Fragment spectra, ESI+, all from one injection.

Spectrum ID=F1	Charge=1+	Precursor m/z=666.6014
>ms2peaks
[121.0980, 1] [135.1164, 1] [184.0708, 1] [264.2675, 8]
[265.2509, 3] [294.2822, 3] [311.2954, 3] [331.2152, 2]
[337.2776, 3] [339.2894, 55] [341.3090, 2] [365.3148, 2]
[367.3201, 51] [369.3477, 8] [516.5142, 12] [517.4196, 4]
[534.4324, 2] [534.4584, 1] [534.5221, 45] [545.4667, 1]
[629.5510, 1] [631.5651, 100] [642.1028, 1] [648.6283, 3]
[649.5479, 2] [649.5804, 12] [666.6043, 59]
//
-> The ion is C41H80NO5+. Likely class: Glycerolipids. Estimated probability 1.00. It comes off at 514 s.
Fragment ions: 666.6043 C41H80NO5+ precursor; 649.5804 C41H77O5+; 631.5651 C41H75O4+; 534.5221 C35H68NO2+; 516.5142 C35H66NO+; 367.3201 C23H43O3+; 339.2894 C21H39O3+; 264.2675 C18H34N+

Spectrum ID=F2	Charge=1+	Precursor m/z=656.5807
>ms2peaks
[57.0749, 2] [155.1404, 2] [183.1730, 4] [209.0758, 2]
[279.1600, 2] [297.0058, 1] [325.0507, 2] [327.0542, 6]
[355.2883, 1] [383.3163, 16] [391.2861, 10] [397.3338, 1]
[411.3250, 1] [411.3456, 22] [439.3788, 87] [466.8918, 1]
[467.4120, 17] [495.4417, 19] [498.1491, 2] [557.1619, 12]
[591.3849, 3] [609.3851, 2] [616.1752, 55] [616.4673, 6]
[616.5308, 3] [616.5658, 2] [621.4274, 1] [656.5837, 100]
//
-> [M+NH4]+ of TG 36:0, C39H74O6 (rule-based lipid annotation). It comes off at 525 s.
Fragment ions: 656.5837 C39H78NO6+ precursor; 495.4417 C31H59O4+; 467.4120 C29H55O4+; 439.3788 C27H51O4+; 411.3456 C25H47O4+; 383.3163 C23H43O4+

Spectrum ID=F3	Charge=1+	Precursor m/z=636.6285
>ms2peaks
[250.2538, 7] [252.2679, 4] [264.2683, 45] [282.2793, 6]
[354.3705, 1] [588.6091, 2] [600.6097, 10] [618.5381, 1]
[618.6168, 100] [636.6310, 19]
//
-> [M+H]+ of Cer 18:1;O2/23:0, C41H81NO3 (rule-based lipid annotation). It comes off at 528 s.
Fragment ions: 636.6310 C41H82NO3+ precursor; 618.6168 C41H80NO2+; 600.6097 C41H78NO+; 282.2793 C18H36NO+; 264.2683 C18H34N+; 250.2538 C17H32N+

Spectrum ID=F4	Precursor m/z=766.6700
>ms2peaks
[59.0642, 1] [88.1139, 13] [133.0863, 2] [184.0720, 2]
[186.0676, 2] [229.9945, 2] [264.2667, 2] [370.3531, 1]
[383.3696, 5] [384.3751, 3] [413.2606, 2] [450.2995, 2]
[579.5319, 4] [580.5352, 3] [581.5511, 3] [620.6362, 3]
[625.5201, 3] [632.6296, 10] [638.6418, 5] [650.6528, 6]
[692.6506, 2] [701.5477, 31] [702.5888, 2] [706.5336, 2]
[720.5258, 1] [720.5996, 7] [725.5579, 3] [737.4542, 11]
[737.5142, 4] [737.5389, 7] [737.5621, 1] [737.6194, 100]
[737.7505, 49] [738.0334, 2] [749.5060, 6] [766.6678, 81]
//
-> Unassigned. It comes off at 534 s.

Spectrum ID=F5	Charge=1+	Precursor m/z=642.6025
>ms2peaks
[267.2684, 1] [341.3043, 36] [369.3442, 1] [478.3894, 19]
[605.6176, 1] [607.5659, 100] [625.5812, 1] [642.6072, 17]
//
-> Level 3: DG 18:0_18:0 | C39H76O5 | [M+NH4]+. It comes off at 535 s.
Fragment ions: 642.6072 C39H80NO5+ precursor; 607.5659 C39H75O4+; 341.3043 C21H41O3+

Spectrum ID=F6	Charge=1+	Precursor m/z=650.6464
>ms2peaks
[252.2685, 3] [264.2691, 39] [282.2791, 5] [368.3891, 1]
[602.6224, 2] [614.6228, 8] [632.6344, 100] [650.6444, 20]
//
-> ceramide; Cer 18:1;O2/24:0; C42H83NO3; [M+H]+. It comes off at 538 s.
Fragment ions: 650.6444 C42H84NO3+ precursor; 632.6344 C42H82NO2+; 614.6228 C42H80NO+; 282.2791 C18H36NO+; 264.2691 C18H34N+

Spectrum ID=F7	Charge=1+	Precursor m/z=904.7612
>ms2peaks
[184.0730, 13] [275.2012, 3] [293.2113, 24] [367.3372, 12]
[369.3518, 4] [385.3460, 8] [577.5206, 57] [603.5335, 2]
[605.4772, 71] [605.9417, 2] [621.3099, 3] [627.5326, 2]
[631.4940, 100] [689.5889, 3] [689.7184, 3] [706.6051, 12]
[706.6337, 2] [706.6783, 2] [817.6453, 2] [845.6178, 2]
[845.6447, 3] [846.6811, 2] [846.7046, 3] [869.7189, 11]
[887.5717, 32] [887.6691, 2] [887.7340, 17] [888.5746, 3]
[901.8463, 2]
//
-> Ion formula probably C55H102NO8+. It comes off at 543 s.
Fragment ions: 887.7340 C55H99O8+; 869.7189 C55H97O7+; 631.4940 C39H67O6+; 605.4772 C37H65O6+; 577.5206 C37H69O4+; 385.3460 C27H45O+; 369.3518 C27H45+; 367.3372 C27H43+; 293.2113 C18H29O3+; 184.0730 C9H12O4+•

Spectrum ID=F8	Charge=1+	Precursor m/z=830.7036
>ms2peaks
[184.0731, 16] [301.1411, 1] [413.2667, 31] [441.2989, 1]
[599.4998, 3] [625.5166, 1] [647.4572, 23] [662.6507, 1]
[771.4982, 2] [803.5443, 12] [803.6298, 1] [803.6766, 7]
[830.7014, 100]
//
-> Lipid: PC O-40:1 (C48H96NO7P, [M+H]+). It comes off at 545 s.
Fragment ions: 830.7014 C48H97NO7P+ precursor; 184.0731 C5H15NO4P+

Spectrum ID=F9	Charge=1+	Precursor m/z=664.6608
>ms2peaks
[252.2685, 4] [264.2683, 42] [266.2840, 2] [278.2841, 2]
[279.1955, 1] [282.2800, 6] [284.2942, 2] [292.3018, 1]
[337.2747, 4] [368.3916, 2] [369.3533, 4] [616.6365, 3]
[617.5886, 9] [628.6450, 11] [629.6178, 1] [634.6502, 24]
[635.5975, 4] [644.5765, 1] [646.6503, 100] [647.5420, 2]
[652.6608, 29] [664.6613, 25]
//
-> Fragments are those of a ceramide. Mass fits Cer 18:1;O2/25:0, C43H85NO3, as [M+H]+. It comes off at 547 s.
Fragment ions: 664.6613 C43H86NO3+ precursor; 646.6503 C43H84NO2+; 634.6502 C42H84NO2+; 337.2747 C21H37O3+; 282.2800 C18H36NO+; 264.2683 C18H34N+

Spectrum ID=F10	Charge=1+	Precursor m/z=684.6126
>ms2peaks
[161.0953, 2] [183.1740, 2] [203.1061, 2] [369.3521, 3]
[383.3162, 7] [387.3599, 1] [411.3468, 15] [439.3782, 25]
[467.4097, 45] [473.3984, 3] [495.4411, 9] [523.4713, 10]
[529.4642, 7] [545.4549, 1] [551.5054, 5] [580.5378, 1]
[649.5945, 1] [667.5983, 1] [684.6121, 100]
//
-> triacylglycerol; TG 38:0; C41H78O6; [M+NH4]+. It comes off at 552 s.
Fragment ions: 684.6121 C41H82NO6+ precursor; 551.5054 C35H67O4+; 523.4713 C33H63O4+; 495.4411 C31H59O4+; 467.4097 C29H55O4+; 439.3782 C27H51O4+; 411.3468 C25H47O4+; 383.3162 C23H43O4+; 369.3521 C27H45+; 161.0953 C11H13O+

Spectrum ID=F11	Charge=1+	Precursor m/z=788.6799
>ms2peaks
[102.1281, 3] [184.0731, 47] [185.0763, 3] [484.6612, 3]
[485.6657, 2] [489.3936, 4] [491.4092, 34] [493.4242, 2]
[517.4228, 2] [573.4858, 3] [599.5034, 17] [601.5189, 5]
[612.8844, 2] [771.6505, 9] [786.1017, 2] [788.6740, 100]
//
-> Level 3: TG 46:4 | C49H86O6 | [M+NH4]+. It comes off at 568 s.
Fragment ions: 788.6740 C49H90NO6+ precursor; 771.6505 C49H87O6+; 601.5189 C39H69O4+; 599.5034 C39H67O4+; 573.4858 C37H65O4+; 493.4242 C31H57O4+; 491.4092 C31H55O4+; 489.3936 C31H53O4+; 102.1281 C6H16N+

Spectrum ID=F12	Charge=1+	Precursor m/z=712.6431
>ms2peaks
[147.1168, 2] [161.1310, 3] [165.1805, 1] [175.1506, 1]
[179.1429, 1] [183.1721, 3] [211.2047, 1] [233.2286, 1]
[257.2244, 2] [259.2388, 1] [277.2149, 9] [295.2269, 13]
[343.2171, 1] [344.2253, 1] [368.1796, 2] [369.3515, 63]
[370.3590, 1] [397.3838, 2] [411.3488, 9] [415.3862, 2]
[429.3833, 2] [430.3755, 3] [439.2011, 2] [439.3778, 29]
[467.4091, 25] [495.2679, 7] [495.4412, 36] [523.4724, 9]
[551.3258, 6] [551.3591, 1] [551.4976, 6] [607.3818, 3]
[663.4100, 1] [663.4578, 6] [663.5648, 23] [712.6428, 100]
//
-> [M+NH4]+ of TG 40:0, C43H82O6 (rule-based lipid annotation). It comes off at 571 s.
Fragment ions: 712.6428 C43H86NO6+ precursor; 523.4724 C33H63O4+; 495.4412 C31H59O4+; 467.4091 C29H55O4+; 439.3778 C27H51O4+; 411.3488 C25H47O4+; 369.3515 C27H45+; 295.2269 C18H31O3+; 277.2149 C18H29O2+

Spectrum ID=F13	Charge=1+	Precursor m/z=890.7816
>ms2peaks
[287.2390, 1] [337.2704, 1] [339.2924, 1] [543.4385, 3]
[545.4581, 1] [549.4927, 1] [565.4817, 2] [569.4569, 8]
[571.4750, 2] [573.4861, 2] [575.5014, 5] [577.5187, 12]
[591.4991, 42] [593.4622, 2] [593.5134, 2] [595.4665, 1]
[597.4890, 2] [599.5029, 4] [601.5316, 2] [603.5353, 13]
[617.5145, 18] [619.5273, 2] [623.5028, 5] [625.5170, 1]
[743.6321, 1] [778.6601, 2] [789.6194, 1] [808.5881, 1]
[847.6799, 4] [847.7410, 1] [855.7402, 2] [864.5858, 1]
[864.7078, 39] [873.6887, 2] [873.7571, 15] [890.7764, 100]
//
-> C55H104NO7+; most likely C55H100O7 as [M+NH4]+. No structure assigned. Likely class: Glycerolipids. Estimated probability 0.97. It comes off at 578 s.
Fragment ions: 890.7764 C55H104NO7+ precursor; 873.7571 C55H101O7+; 778.6601 C47H88NO7+; 619.5273 C39H71O5+; 617.5145 C39H69O5+; 603.5353 C39H71O4+; 593.5134 C37H69O5+; 591.4991 C37H67O5+; 577.5187 C37H69O4+; 575.5014 C37H67O4+; 573.4861 C37H65O4+; 565.4817 C35H65O5+

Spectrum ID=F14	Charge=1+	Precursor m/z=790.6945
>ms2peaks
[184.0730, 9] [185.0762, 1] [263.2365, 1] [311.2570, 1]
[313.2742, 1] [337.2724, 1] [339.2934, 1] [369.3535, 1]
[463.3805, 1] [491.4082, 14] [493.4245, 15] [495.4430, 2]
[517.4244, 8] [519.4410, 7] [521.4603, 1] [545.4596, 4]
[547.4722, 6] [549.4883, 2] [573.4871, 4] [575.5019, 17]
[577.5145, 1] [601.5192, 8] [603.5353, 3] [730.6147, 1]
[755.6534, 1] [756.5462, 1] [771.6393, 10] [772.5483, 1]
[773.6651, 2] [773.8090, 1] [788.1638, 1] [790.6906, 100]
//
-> triacylglycerol; TG 46:3; C49H88O6; [M+NH4]+. It comes off at 583 s.
Fragment ions: 790.6906 C49H92NO6+ precursor; 773.6651 C49H89O6+; 603.5353 C39H71O4+; 601.5192 C39H69O4+; 575.5019 C37H67O4+; 573.4871 C37H65O4+; 549.4883 C35H65O4+; 547.4722 C35H63O4+; 545.4596 C35H61O4+; 521.4603 C33H61O4+; 519.4410 C33H59O4+; 517.4244 C33H57O4+; 495.4430 C31H59O4+; 493.4245 C31H57O4+; 491.4082 C31H55O4+; 369.3535 C27H45+; 313.2742 C19H37O3+; 263.2365 C18H31O+

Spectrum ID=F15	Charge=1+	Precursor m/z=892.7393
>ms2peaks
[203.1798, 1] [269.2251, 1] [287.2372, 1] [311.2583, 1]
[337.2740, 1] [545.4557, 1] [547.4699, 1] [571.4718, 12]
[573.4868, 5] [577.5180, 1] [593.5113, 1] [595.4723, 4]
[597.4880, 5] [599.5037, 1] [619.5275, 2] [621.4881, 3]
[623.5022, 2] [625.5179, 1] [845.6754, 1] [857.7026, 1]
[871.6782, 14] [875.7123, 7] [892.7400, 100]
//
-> triacylglycerol; TG 54:8; C57H94O6; [M+NH4]+. It comes off at 588 s.
Fragment ions: 892.7400 C57H98NO6+ precursor; 875.7123 C57H95O6+; 857.7026 C57H93O5+; 625.5179 C41H69O4+; 623.5022 C41H67O4+; 621.4881 C41H65O4+; 619.5275 C39H71O5+; 599.5037 C39H67O4+; 597.4880 C39H65O4+; 595.4723 C39H63O4+; 593.5113 C37H69O5+; 577.5180 C37H69O4+; 573.4868 C37H65O4+; 571.4718 C37H63O4+; 547.4699 C35H63O4+; 545.4557 C35H61O4+; 337.2740 C21H37O3+; 311.2583 C19H35O3+; 287.2372 C20H31O+; 269.2251 C20H29+

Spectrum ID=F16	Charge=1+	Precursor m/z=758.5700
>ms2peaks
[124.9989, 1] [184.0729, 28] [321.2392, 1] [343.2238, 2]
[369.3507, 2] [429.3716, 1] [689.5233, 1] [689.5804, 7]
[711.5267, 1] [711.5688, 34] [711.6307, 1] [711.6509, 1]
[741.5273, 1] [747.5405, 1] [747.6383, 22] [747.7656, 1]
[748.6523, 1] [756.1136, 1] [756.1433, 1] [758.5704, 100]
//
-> PC 34:2, C42H80NO8P, [M+H]+; phosphatidylcholine by its class-specific fragments. It comes off at 590 s.
Fragment ions: 758.5704 C42H81NO8P+ precursor; 369.3507 C27H45+; 343.2238 C15H36O6P+; 184.0729 C5H15NO4P+

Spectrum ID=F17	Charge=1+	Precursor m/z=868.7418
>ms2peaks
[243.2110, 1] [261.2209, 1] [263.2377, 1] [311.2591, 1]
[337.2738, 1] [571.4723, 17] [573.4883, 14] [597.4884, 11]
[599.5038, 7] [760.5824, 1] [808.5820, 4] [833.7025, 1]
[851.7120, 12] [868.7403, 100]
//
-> [M+NH4]+ of TG 52:6, C55H94O6 (rule-based lipid annotation). It comes off at 590 s.
Fragment ions: 868.7403 C55H98NO6+ precursor; 851.7120 C55H95O6+; 833.7025 C55H93O5+; 599.5038 C39H67O4+; 597.4884 C39H65O4+; 573.4883 C37H65O4+; 571.4723 C37H63O4+; 337.2738 C21H37O3+; 261.2209 C18H29O+

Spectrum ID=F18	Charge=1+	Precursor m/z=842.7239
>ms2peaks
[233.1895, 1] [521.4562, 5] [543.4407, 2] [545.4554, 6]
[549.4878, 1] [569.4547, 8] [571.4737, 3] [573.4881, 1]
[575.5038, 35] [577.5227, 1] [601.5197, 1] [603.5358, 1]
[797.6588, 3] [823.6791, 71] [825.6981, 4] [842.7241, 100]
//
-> Lipid: TG 50:5 (C53H92O6, [M+NH4]+). It comes off at 596 s.
Fragment ions: 842.7241 C53H96NO6+ precursor; 825.6981 C53H93O6+; 575.5038 C37H67O4+; 571.4737 C37H63O4+; 569.4547 C37H61O4+; 545.4554 C35H61O4+; 521.4562 C33H61O4+

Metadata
Source: Mus musculus
Sample: treatment: maternal Western high-fat diet, no BPA; material: plasma; time: 10 months
Title: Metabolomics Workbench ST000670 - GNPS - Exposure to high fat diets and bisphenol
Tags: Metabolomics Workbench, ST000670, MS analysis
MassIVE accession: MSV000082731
